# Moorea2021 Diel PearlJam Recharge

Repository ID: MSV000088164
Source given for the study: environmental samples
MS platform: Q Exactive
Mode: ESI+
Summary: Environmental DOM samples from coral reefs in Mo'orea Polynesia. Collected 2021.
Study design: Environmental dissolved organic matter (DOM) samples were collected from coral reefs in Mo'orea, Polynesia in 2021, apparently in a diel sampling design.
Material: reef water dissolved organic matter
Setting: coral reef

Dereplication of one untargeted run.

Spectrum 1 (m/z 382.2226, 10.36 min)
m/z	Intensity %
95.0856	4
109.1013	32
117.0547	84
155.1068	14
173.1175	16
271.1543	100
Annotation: C20H32NO6+; most likely C20H28O6 as [M+NH4]+. No structure assigned. (p = 0.92).
Assigned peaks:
  271.1543 = C14H23O5+
  173.1175 = C9H17O3+
  155.1068 = C9H15O2+
  117.0547 = C5H9O3+
  109.1013 = C8H13+
  95.0856 = C7H11+

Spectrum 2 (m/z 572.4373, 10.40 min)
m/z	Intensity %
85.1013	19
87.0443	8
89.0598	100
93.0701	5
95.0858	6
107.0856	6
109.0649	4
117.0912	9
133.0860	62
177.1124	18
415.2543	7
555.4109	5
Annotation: C28H62NO10+; most likely C28H58O10 as [M+NH4]+. No structure assigned. (p = 0.94).
Ranked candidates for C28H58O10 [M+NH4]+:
  CCCCCCCCCCOCCOCCOCCOCCOCCOCCOCCOCCOCCO 0.46
  CC(C)CCCCCCCOCCOCCOCCOCCOCCOCCOCCOCCOCCO 0.05
  other 0.49
Assigned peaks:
  555.4109 = C28H59O10+ loss of NH3
  415.2543 = C18H39O10+
  177.1124 = C8H17O4+
  133.0860 = C6H13O3+
  117.0912 = C6H13O2+
  109.0649 = C7H9O+
  107.0856 = C8H11+
  95.0858 = C7H11+
  93.0701 = C7H9+
  89.0598 = C4H9O2+
  87.0443 = C4H7O2+
  85.1013 = C6H13+

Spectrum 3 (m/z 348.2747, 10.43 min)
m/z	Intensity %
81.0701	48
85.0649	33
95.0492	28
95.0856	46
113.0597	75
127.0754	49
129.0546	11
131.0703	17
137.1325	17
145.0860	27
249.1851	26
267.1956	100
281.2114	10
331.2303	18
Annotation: C18H38NO5+; most likely C18H34O5 as [M+NH4]+. No structure assigned. (p = 0.94).
Assigned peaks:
  281.2114 = C17H29O3+ loss of CH9NO2
  267.1956 = C16H27O3+ loss of C2H11NO2
  249.1851 = C16H25O2+ loss of C2H13NO3
  145.0860 = C7H13O3+
  137.1325 = C10H17+
  131.0703 = C6H11O3+
  129.0546 = C6H9O3+
  127.0754 = C7H11O2+
  113.0597 = C6H9O2+
  95.0856 = C7H11+
  95.0492 = C6H7O+
  85.0649 = C5H9O+
  81.0701 = C6H9+

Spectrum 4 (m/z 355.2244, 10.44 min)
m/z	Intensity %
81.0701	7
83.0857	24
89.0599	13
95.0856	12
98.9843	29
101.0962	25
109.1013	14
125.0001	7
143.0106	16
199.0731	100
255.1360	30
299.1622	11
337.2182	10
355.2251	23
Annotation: C16H36O6P+; most likely C16H35O6P as [M+H]+. No structure assigned. (p = 0.96).
Ranked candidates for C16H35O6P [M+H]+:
  CCCCOCCOP(=O)(OCCCC)OCCOCCCC (in silico) 0.22
  other 0.78
Assigned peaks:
  355.2251 = C16H36O6P+ precursor
  299.1622 = C12H28O6P+ loss of C4H8
  255.1360 = C10H24O5P+
  199.0731 = C6H16O5P+
  143.0106 = C2H8O5P+
  125.0001 = C2H6O4P+
  109.1013 = C8H13+
  101.0962 = C6H13O+
  98.9843 = H4O4P+
  95.0856 = C7H11+
  89.0599 = C4H9O2+
  83.0857 = C6H11+
  81.0701 = C6H9+

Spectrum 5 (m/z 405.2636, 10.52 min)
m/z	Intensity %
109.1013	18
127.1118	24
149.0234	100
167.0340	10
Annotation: C24H37O5+; most likely C24H36O5 as [M+H]+. No structure assigned. Class: Benzene and substituted derivatives. (p = 0.98).
Ranked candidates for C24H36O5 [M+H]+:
  2-O-octanoyl 1-O-octyl benzene-1,2-dicarboxylate, CCCCCCCCOC(=O)c1ccccc1C(=O)OC(=O)CCCCCCC 0.07
  CCCCC(CC)COC(=O)c1ccccc1C(=O)OCC(CC)CCC(C)=O (in silico) 0.05
  CCCCCCCCOC(=O)c1ccccc1C(=O)OCCCCCCCC=O (in silico) 0.03
  other 0.85
Assigned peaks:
  167.0340 = C8H7O4+
  149.0234 = C8H5O3+
  127.1118 = C8H15O+
  109.1013 = C8H13+

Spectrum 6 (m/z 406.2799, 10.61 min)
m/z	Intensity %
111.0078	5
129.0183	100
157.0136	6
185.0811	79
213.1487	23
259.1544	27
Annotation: C20H40NO7+; most likely C20H36O7 as [M+NH4]+. No structure assigned. Class: Carboxylic acids and derivatives. (p = 0.99).
Ranked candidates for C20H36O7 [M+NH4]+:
  CCCCCCOC(=O)C(O)(CC(=O)OCCCC)CC(=O)OCCCC 0.28
  CCCCCCOC(=O)CC(O)(CC(=O)OCCCC)C(=O)OCCCC (in silico) 0.15
  tributyl 2-ethoxypropane-1,2,3-tricarboxylate, CCCCOC(=O)CC(CC(=O)OCCCC)(OCC)C(=O)OCCCC 0.04
  other 0.53
Assigned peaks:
  259.1544 = C13H23O5+
  213.1487 = C12H21O3+
  185.0811 = C9H13O4+
  157.0136 = C6H5O5+
  129.0183 = C5H5O4+
  111.0078 = C5H3O3+

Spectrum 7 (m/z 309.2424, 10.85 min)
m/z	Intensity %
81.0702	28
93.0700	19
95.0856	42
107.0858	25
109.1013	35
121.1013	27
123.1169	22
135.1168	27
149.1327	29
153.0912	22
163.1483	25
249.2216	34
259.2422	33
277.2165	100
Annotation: The ion is C19H33O3+. (p = 0.99).
Assigned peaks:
  277.2165 = C18H29O2+ loss of CH4O
  249.2216 = C17H29O+ loss of C2H4O2
  163.1483 = C12H19+
  153.0912 = C9H13O2+
  149.1327 = C11H17+
  135.1168 = C10H15+
  123.1169 = C9H15+
  121.1013 = C9H13+
  109.1013 = C8H13+
  107.0858 = C8H11+
  95.0856 = C7H11+
  93.0700 = C7H9+
  81.0702 = C6H9+

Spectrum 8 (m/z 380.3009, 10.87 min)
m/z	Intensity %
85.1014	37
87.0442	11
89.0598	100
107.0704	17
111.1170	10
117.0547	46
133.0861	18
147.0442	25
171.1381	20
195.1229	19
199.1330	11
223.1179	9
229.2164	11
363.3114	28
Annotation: C19H42NO6+; most likely C19H38O6 as [M+NH4]+. No structure assigned. (p = 0.92).
Assigned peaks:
  229.2164 = C14H29O2+
  223.1179 = C9H19O6+
  199.1330 = C11H19O3+
  195.1229 = C8H19O5+
  171.1381 = C10H19O2+
  133.0861 = C6H13O3+
  117.0547 = C5H9O3+
  111.1170 = C8H15+
  107.0704 = C4H11O3+
  89.0598 = C4H9O2+
  87.0442 = C4H7O2+
  85.1014 = C6H13+

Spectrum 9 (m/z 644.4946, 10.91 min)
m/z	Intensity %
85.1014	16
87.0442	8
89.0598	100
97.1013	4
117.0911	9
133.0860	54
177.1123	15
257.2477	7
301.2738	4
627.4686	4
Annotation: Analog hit: Polidocanol | CCCCCCCCCCCCOCCOCCOCCOCCOCCOCCOCCOCCOCCO | [M+NH4]+ | delta +44.0262 | +C2H4O. Ion C32H70NO11+, neutral C32H66O11. The link is tentative.
Assigned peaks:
  627.4686 = C32H67O11+ loss of NH3
  301.2738 = C18H37O3+
  257.2477 = C16H33O2+
  177.1123 = C8H17O4+
  133.0860 = C6H13O3+
  117.0911 = C6H13O2+
  97.1013 = C7H13+
  89.0598 = C4H9O2+
  87.0442 = C4H7O2+
  85.1014 = C6H13+

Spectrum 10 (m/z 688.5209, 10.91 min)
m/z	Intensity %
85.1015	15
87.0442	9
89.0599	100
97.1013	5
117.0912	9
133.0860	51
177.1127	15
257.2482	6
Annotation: C34H74NO12+; most likely C34H70O12 as [M+NH4]+. No structure assigned. Class: Organooxygen compounds. (p = 0.96).
Ranked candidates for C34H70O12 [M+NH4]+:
  CCCCCCCCCCCCOCCOCCOCCOCCOCCOCCOCCOCCOCCOCCOCCO 0.46
  CCCCCCCCCCOCC(C)OCC(C)OCCOCCOCCOCCOCCOCCOCCOCCOCCO (in silico) 0.06
  other 0.48
Assigned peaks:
  257.2482 = C16H33O2+
  177.1127 = C8H17O4+
  133.0860 = C6H13O3+
  117.0912 = C6H13O2+
  97.1013 = C7H13+
  89.0599 = C4H9O2+
  87.0442 = C4H7O2+
  85.1015 = C6H13+

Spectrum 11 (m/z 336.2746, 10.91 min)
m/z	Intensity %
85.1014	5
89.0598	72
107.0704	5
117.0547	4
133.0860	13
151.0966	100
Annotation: The ion is C17H38NO5+. (p = 0.99).
Assigned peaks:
  151.0966 = C6H15O4+
  117.0547 = C5H9O3+
  107.0704 = C4H11O3+
  85.1014 = C6H13+

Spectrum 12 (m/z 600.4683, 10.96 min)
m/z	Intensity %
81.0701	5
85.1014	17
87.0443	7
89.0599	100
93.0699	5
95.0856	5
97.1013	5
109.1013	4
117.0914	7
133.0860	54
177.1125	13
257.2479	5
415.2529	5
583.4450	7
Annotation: Polidocanol, CCCCCCCCCCCCOCCOCCOCCOCCOCCOCCOCCOCCOCCO or a close isomer (C30H62O10, [M+NH4]+). (p = 0.92).
Ranked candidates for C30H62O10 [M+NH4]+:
  Polidocanol, CCCCCCCCCCCCOCCOCCOCCOCCOCCOCCOCCOCCOCCO 0.27
  other 0.73
Assigned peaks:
  257.2479 = C16H33O2+
  177.1125 = C8H17O4+
  133.0860 = C6H13O3+
  117.0914 = C6H13O2+
  109.1013 = C8H13+
  97.1013 = C7H13+
  95.0856 = C7H11+
  93.0699 = C7H9+
  89.0599 = C4H9O2+
  87.0443 = C4H7O2+
  85.1014 = C6H13+
  81.0701 = C6H9+

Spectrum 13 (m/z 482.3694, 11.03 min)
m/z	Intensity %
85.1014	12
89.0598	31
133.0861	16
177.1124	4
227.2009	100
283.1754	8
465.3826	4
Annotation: C24H52NO8+; most likely C24H48O8 as [M+NH4]+. No structure assigned. (p = 0.99).
Ranked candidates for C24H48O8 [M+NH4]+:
  CCCCCCCCCCCC(=O)OCCOCCOCCOCCOCCOCCO 0.47
  other 0.53
Assigned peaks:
  283.1754 = C12H27O7+
  227.2009 = C14H27O2+
  177.1124 = C8H17O4+
  133.0861 = C6H13O3+
  89.0598 = C4H9O2+
  85.1014 = C6H13+

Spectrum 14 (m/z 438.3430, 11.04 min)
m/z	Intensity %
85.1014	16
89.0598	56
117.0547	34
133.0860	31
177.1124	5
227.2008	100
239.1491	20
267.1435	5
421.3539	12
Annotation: C22H48NO7+; most likely C22H44O7 as [M+NH4]+. No structure assigned. (p = 0.95).
Assigned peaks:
  267.1435 = C11H23O7+
  239.1491 = C10H23O6+
  227.2008 = C14H27O2+
  177.1124 = C8H17O4+
  133.0860 = C6H13O3+
  117.0547 = C5H9O3+
  89.0598 = C4H9O2+
  85.1014 = C6H13+

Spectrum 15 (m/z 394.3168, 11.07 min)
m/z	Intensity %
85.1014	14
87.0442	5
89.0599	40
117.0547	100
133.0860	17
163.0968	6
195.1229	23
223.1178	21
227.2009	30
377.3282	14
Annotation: C20H44NO6+; most likely C20H40O6 as [M+NH4]+. No structure assigned. Class: Carboxylic acids and derivatives. (p = 0.98).
Ranked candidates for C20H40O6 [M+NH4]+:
  CCCCCCCCCCCOCCOCCOCCOCC(=O)OC (in silico) 0.12
  other 0.88
Assigned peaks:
  223.1178 = C9H19O6+
  195.1229 = C8H19O5+
  163.0968 = C7H15O4+
  133.0860 = C6H13O3+
  117.0547 = C5H9O3+
  89.0599 = C4H9O2+
  87.0442 = C4H7O2+
  85.1014 = C6H13+

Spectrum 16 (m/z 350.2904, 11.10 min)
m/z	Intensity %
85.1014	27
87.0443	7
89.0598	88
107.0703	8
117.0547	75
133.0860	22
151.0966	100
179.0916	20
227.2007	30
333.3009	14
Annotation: C18H40NO5+; most likely C18H36O5 as [M+NH4]+. No structure assigned. (p = 0.96).
Ranked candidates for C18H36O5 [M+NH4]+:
  CCCCCCCCCCCOCCOCCOCC(=O)OC (in silico) 0.08
  CCCCCCCCCCCOCCOCCOCCOC=O (in silico) 0.04
  other 0.88
Assigned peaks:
  179.0916 = C7H15O5+
  151.0966 = C6H15O4+
  117.0547 = C5H9O3+
  107.0703 = C4H11O3+
  87.0443 = C4H7O2+
  85.1014 = C6H13+

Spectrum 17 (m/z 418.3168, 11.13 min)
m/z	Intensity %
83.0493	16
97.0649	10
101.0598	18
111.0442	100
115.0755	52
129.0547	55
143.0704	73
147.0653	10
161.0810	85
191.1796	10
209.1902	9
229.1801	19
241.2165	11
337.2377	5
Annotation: C22H44NO6+; most likely C22H40O6 as [M+NH4]+. No structure assigned. (p = 1.00).
Assigned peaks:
  337.2377 = C20H33O4+ loss of C2H11NO2
  241.2165 = C15H29O2+
  229.1801 = C13H25O3+
  209.1902 = C14H25O+
  191.1796 = C14H23+
  161.0810 = C7H13O4+
  147.0653 = C6H11O4+
  143.0704 = C7H11O3+
  129.0547 = C6H9O3+
  115.0755 = C6H11O2+
  111.0442 = C6H7O2+
  101.0598 = C5H9O2+
  97.0649 = C6H9O+
  83.0493 = C5H7O+

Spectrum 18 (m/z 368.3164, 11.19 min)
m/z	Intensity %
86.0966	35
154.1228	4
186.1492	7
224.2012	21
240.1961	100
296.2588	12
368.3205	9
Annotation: The ion is C22H42NO3+. (p = 0.99).
Assigned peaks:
  368.3205 = C22H42NO3+ precursor
  296.2588 = C18H34NO2+ loss of C4H8O
  240.1961 = C14H26NO2+
  224.2012 = C14H26NO+
  186.1492 = C10H20NO2+
  154.1228 = C9H16NO+
  86.0966 = C5H12N+

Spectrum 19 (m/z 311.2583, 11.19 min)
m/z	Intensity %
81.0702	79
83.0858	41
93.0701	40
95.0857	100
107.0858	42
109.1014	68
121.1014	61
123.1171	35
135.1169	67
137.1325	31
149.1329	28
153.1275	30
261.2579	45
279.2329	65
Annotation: The ion is C19H35O3+. (p = 1.00).
Assigned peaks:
  279.2329 = C18H31O2+ loss of CH4O
  153.1275 = C10H17O+
  149.1329 = C11H17+
  137.1325 = C10H17+
  135.1169 = C10H15+
  123.1171 = C9H15+
  121.1014 = C9H13+
  109.1014 = C8H13+
  107.0858 = C8H11+
  95.0857 = C7H11+
  93.0701 = C7H9+
  83.0858 = C6H11+
  81.0702 = C6H9+

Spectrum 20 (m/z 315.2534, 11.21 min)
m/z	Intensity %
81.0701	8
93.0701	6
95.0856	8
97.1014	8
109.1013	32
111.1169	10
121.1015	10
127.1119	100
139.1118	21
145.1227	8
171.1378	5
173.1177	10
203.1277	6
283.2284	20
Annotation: C18H35O4+; most likely C18H34O4 as [M+H]+. No structure assigned. (p = 0.97).
Assigned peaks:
  203.1277 = C10H19O4+
  173.1177 = C9H17O3+
  171.1378 = C10H19O2+
  145.1227 = C8H17O2+
  139.1118 = C9H15O+
  127.1119 = C8H15O+
  121.1015 = C9H13+
  111.1169 = C8H15+
  109.1013 = C8H13+
  97.1014 = C7H13+
  95.0856 = C7H11+
  93.0701 = C7H9+
  81.0701 = C6H9+

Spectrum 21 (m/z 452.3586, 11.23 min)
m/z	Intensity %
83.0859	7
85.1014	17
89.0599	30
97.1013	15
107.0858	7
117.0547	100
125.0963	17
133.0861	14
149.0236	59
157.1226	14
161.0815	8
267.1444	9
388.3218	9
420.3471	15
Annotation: C23H50NO7+; most likely C23H46O7 as [M+NH4]+. No structure assigned. (p = 0.96).
Assigned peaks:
  267.1444 = C11H23O7+
  161.0815 = C7H13O4+
  157.1226 = C9H17O2+
  133.0861 = C6H13O3+
  125.0963 = C8H13O+
  117.0547 = C5H9O3+
  107.0858 = C8H11+
  97.1013 = C7H13+
  89.0599 = C4H9O2+
  85.1014 = C6H13+
  83.0859 = C6H11+

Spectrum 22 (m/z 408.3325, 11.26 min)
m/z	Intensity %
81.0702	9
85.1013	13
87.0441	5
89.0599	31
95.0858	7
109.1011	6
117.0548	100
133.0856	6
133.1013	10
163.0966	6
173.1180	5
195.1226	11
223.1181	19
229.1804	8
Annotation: C21H46NO6+; most likely C21H42O6 as [M+NH4]+. No structure assigned. (p = 0.96).
Ranked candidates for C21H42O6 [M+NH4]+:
  methyl 2-[2-[2-(2-dodecoxyethoxy)ethoxy]ethoxy]acetate, CCCCCCCCCCCCOCCOCCOCCOCC(=O)OC 0.46
  2-[2-[2-(2-dodecoxyethoxy)ethoxy]ethoxy]ethyl formate, CCCCCCCCCCCCOCCOCCOCCOCCOC=O 0.05
  other 0.49
Assigned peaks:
  223.1181 = C9H19O6+
  195.1226 = C8H19O5+
  173.1180 = C9H17O3+
  163.0966 = C7H15O4+
  133.1013 = C10H13+
  117.0548 = C5H9O3+
  109.1011 = C8H13+
  95.0858 = C7H11+
  87.0441 = C4H7O2+
  85.1013 = C6H13+
  81.0702 = C6H9+

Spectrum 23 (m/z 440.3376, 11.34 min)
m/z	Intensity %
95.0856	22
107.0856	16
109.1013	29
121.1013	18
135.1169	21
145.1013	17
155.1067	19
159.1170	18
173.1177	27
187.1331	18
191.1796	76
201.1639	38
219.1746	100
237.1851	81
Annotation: Tentative composition C25H46NO5+. (p = 0.81).
Assigned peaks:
  237.1851 = C15H25O2+
  219.1746 = C15H23O+
  201.1639 = C15H21+
  191.1796 = C14H23+
  187.1331 = C10H19O3+
  173.1177 = C9H17O3+
  159.1170 = C12H15+
  155.1067 = C9H15O2+
  145.1013 = C11H13+
  135.1169 = C10H15+
  121.1013 = C9H13+
  109.1013 = C8H13+
  107.0856 = C8H11+
  95.0856 = C7H11+

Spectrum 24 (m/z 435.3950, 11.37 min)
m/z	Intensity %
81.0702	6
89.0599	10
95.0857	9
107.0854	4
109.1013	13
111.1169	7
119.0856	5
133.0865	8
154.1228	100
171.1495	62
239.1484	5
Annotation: Tentative composition C27H51N2O2+. (p = 0.84).
Assigned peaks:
  171.1495 = C9H19N2O+
  154.1228 = C9H16NO+
  119.0856 = C9H11+
  111.1169 = C8H15+
  109.1013 = C8H13+
  107.0854 = C8H11+
  95.0857 = C7H11+
  81.0702 = C6H9+

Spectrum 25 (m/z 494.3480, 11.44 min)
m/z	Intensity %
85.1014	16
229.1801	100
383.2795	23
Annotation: Precursor ion composition C28H48NO6+; no structure assigned.
Assigned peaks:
  383.2795 = C22H39O5+
  229.1801 = C13H25O3+
  85.1014 = C6H13+

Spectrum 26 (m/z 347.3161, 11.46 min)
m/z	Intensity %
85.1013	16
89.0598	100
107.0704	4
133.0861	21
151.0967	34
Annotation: The ion is C20H43O4+. (p = 1.00).
Assigned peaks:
  151.0967 = C6H15O4+
  107.0704 = C4H11O3+
  85.1013 = C6H13+

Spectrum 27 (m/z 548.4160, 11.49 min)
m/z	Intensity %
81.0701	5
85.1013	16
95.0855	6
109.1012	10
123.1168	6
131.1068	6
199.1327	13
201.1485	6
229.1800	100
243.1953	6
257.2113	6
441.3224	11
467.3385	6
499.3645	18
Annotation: C29H58NO8+; most likely C29H54O8 as [M+NH4]+. No structure assigned. (p = 0.95).
Assigned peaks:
  499.3645 = C28H51O7+ loss of CH7NO
  467.3385 = C27H47O6+ loss of C2H11NO2
  257.2113 = C15H29O3+
  243.1953 = C14H27O3+
  229.1800 = C13H25O3+
  201.1485 = C11H21O3+
  199.1327 = C11H19O3+
  131.1068 = C7H15O2+
  123.1168 = C9H15+
  109.1012 = C8H13+
  95.0855 = C7H11+
  85.1013 = C6H13+
  81.0701 = C6H9+

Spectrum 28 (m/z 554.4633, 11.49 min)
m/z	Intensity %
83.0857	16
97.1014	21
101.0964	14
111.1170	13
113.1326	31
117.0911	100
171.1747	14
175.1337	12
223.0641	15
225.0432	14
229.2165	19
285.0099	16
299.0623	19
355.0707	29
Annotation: C29H64NO8+; most likely C29H60O8 as [M+NH4]+. No structure assigned. (p = 0.93).
Ranked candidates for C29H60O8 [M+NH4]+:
  CCCCCCCCOCC(C)OCC(C)OCC(C)OCC(C)OCC(C)OCC(C)OCC(C)O (in silico) 0.14
  other 0.86
Assigned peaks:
  229.2165 = C14H29O2+
  175.1337 = C9H19O3+
  171.1747 = C11H23O+
  117.0911 = C6H13O2+
  113.1326 = C8H17+
  111.1170 = C8H15+
  101.0964 = C6H13O+
  97.1014 = C7H13+
  83.0857 = C6H11+

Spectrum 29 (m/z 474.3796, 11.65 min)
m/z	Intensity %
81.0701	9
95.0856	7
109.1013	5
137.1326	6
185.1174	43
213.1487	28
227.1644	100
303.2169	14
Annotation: Tentative composition C26H52NO6+. (p = 0.76).
Assigned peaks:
  303.2169 = C16H31O5+
  227.1644 = C13H23O3+
  213.1487 = C12H21O3+
  185.1174 = C10H17O3+
  137.1326 = C10H17+
  109.1013 = C8H13+
  95.0856 = C7H11+
  81.0701 = C6H9+

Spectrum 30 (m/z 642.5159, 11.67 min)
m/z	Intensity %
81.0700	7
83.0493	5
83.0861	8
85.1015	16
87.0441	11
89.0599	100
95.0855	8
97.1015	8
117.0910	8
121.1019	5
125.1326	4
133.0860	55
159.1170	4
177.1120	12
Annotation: C33H72NO10+; most likely C33H68O10 as [M+NH4]+. No structure assigned. Class: Organooxygen compounds. (p = 0.95).
Ranked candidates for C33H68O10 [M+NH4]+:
  CCCCCCCCCCCCCCCOCCOCCOCCOCCOCCOCCOCCOCCOCCO 0.51
  other 0.49
Assigned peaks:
  177.1120 = C8H17O4+
  159.1170 = C12H15+
  133.0860 = C6H13O3+
  125.1326 = C9H17+
  121.1019 = C9H13+
  117.0910 = C6H13O2+
  97.1015 = C7H13+
  95.0855 = C7H11+
  89.0599 = C4H9O2+
  87.0441 = C4H7O2+
  85.1015 = C6H13+
  83.0861 = C6H11+
  83.0493 = C5H7O+
  81.0700 = C6H9+

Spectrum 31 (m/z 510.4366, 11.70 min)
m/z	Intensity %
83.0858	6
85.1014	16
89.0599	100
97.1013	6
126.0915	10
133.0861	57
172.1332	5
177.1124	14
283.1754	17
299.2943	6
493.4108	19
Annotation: C27H60NO7+; most likely C27H56O7 as [M+NH4]+. No structure assigned. Class: Organooxygen compounds. (p = 0.98).
Ranked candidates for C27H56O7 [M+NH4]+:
  CCCCCCCCCCCCCCCOCCOCCOCCOCCOCCOCCO 0.50
  other 0.50
Assigned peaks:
  493.4108 = C27H57O7+ loss of NH3
  283.1754 = C12H27O7+
  172.1332 = C9H18NO2+
  97.1013 = C7H13+
  85.1014 = C6H13+
  83.0858 = C6H11+

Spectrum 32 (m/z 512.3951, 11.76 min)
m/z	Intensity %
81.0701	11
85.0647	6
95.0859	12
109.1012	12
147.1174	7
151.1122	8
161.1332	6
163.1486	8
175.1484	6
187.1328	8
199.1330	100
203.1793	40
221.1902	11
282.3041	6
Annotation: C29H54NO6+; most likely C29H50O6 as [M+NH4]+. No structure assigned. (p = 0.96).
Assigned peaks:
  221.1902 = C15H25O+
  203.1793 = C15H23+
  199.1330 = C11H19O3+
  187.1328 = C10H19O3+
  175.1484 = C13H19+
  163.1486 = C12H19+
  161.1332 = C12H17+
  151.1122 = C10H15O+
  147.1174 = C11H15+
  109.1012 = C8H13+
  95.0859 = C7H11+
  85.0647 = C5H9O+
  81.0701 = C6H9+

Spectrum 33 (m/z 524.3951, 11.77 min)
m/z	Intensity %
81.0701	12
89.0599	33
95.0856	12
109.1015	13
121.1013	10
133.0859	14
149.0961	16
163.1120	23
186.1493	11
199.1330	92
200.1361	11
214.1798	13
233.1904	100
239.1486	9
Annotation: Tentative composition C30H54NO6+. (p = 0.80).
Assigned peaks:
  239.1486 = C10H23O6+
  233.1904 = C16H25O+
  214.1798 = C12H24NO2+
  199.1330 = C11H19O3+
  186.1493 = C10H20NO2+
  163.1120 = C11H15O+
  149.0961 = C10H13O+
  121.1013 = C9H13+
  109.1015 = C8H13+
  95.0856 = C7H11+
  81.0701 = C6H9+
